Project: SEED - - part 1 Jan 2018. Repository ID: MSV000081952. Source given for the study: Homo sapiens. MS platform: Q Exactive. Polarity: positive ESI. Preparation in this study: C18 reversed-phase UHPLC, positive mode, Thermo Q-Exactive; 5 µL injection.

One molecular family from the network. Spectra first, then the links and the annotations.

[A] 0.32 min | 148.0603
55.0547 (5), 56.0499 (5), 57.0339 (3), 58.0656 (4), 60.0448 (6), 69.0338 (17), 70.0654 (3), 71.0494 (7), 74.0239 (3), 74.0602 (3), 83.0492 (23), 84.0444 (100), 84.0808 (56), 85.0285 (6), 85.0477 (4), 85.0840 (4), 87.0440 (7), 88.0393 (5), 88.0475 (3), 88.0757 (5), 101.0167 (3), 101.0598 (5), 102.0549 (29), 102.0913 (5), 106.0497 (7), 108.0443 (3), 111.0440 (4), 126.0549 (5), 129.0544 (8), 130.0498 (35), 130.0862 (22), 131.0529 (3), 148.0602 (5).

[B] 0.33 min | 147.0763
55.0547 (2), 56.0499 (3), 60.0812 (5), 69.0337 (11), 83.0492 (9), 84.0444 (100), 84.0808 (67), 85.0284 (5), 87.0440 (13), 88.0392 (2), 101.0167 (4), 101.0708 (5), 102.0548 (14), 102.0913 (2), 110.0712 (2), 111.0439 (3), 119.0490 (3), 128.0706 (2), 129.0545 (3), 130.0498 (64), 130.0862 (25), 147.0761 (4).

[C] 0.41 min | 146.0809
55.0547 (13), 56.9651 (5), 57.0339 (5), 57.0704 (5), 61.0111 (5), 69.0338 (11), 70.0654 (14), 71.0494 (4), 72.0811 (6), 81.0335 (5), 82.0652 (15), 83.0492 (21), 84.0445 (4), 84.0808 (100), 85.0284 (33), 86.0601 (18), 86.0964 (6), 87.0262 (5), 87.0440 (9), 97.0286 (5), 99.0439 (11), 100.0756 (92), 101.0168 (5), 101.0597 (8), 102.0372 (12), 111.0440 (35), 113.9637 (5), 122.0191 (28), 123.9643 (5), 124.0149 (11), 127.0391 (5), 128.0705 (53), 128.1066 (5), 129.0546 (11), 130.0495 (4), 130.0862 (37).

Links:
B to A: +0.9840, +O -HN
C to A: +1.9794, +O -CH2

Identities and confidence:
A: C5H9NO4, seen as [M+H]+; assigned to glutamic acid, NC(CCC(=O)O)C(=O)O. Likely class: Carboxylic acids and derivatives. Estimated probability 0.92.
B: Composition C5H11N2O3+; not identified further.
C: Composition C6H12NO3+; not identified further.
